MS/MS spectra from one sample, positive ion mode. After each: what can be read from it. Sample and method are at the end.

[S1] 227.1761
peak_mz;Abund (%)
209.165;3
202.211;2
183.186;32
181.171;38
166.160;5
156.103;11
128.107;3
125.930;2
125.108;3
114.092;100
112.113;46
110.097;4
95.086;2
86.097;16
Best ion formula, uncertain: C12H23N2O2+. Likely class: Carboxylic acids and derivatives. tR 686 s.
Peak formulas, by exact mass: 183.186 C11H23N2+ (CO2 lost) | 181.171 C11H21N2+ (CH2O2 lost) | 166.160 C11H20N+ (CH3NO2 lost) | 156.103 C8H14NO2+ (C4H9N lost) | 114.092 C6H12NO+ (C6H11NO lost) | 112.113 C7H14N+ (C5H9NO2 lost) | 110.097 C7H12N+ (C5H11NO2 lost) | 86.097 C5H12N+ (C7H11NO2 lost)

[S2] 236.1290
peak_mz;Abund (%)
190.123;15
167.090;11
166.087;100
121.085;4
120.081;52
Best ion formula, uncertain: C13H18NO3+. Likely class: Carboxylic acids and derivatives. tR 645 s.
Peak formulas, by exact mass: 190.123 C12H16NO+ (CH2O2 lost) | 166.087 C9H12NO2+ (C4H6O lost) | 120.081 C8H10N+ (C5H8O3 lost)
Structure candidates for C13H17NO3 [M+H]+, most likely first: 2-(2-methylpropanoylamino)-3-phenylpropanoic acid, CC(C)C(=O)NC(Cc1ccccc1)C(=O)O (29%) | Phe-C4:0, CCCC(=O)NC(Cc1ccccc1)C(=O)O (16%) | not listed (55%)

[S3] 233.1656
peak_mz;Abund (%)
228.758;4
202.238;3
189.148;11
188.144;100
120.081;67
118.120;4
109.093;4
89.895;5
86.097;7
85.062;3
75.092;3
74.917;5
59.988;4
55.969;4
Ion formula C14H21N2O+; adduct and structure open. Likely class: Carboxylic acids and derivatives. tR 643 s.
Peak formulas, by exact mass: 188.144 C13H18N+ (CH3NO lost) | 120.081 C8H10N+ (C6H11NO lost) | 86.097 C5H12N+ (C9H9NO lost)

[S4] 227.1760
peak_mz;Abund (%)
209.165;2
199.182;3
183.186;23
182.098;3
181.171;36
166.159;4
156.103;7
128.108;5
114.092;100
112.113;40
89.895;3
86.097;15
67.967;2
Best ion formula, uncertain: C12H23N2O2+. Likely class: Carboxylic acids and derivatives. tR 680 s.
Peak formulas, by exact mass: 183.186 C11H23N2+ (CO2 lost) | 181.171 C11H21N2+ (CH2O2 lost) | 166.159 C11H20N+ (CH3NO2 lost) | 156.103 C8H14NO2+ (C4H9N lost) | 128.108 C7H14NO+ (C5H9NO lost) | 114.092 C6H12NO+ (C6H11NO lost) | 112.113 C7H14N+ (C5H9NO2 lost) | 86.097 C5H12N+ (C7H11NO2 lost)

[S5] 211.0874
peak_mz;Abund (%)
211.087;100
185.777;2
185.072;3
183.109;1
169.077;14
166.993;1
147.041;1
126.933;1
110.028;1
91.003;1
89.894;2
Ion C13H11N2O+, likely [M+H]+ of C13H10N2O; structure open. tR 885 s.
Peak formulas, by exact mass: 211.087 C13H11N2O+ precursor | 185.072 C11H9N2O+ (C2H2 lost) | 169.077 C11H9N2+ (C2H2O lost)
Structure candidates for C13H10N2O [M+H]+, most likely first: 1-acetyl beta carboline, CC(=O)c1nccc2c1[nH]c1ccccc12 (20%) | 1-(9H-pyrido[3,4-b]indol-3-yl)ethanone, CC(=O)c1cc2c(cn1)[nH]c1ccccc12 (6%) | 1-(9H-pyrrolo[3,2-h]quinolin-3-yl)ethanone, CC(=O)c1cnc2c1ccc1ccc[nH]c12 (3%) | not listed (71%)

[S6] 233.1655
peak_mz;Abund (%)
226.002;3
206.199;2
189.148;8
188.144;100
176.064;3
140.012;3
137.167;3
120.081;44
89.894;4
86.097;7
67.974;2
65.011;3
Ion formula C14H21N2O+; adduct and structure open. Likely class: Carboxylic acids and derivatives. tR 635 s.
Peak formulas, by exact mass: 188.144 C13H18N+ (CH3NO lost) | 120.081 C8H10N+ (C6H11NO lost) | 86.097 C5H12N+ (C9H9NO lost)

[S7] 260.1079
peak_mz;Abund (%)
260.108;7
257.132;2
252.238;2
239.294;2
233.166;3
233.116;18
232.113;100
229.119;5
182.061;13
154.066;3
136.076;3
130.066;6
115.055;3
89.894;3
Ion formula C18H14NO+; adduct and structure open. tR 734 s.
Peak formulas, by exact mass: 260.108 C18H14NO+ precursor | 232.113 C17H14N+ (CO lost) | 182.061 C12H8NO+ (C6H6 lost) | 130.066 C9H8N+ (C9H6O lost)
Structure candidates, most likely first: O=C(C=Cc1ccccc1)c1ccnc2ccccc12 as [M+H]+ (in silico) (8%) | 2-hydroxy-N-naphthalen-2-yl-2-phenylacetamide, O=C(Nc1ccc2ccccc2c1)C(O)c1ccccc1 as [M+H-H2O]+ (4%) | not listed (88%)

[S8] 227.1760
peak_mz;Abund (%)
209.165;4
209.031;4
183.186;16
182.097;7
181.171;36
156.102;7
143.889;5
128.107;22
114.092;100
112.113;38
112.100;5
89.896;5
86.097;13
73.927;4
Best ion formula, uncertain: C12H23N2O2+. Likely class: Carboxylic acids and derivatives. tR 670 s.
Peak formulas, by exact mass: 209.165 C12H21N2O+ (H2O lost) | 183.186 C11H23N2+ (CO2 lost) | 181.171 C11H21N2+ (CH2O2 lost) | 156.102 C8H14NO2+ (C4H9N lost) | 128.107 C7H14NO+ (C5H9NO lost) | 114.092 C6H12NO+ (C6H11NO lost) | 112.113 C7H14N+ (C5H9NO2 lost) | 86.097 C5H12N+ (C7H11NO2 lost)

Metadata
Organism listed for the study: Actinobacteria
Project: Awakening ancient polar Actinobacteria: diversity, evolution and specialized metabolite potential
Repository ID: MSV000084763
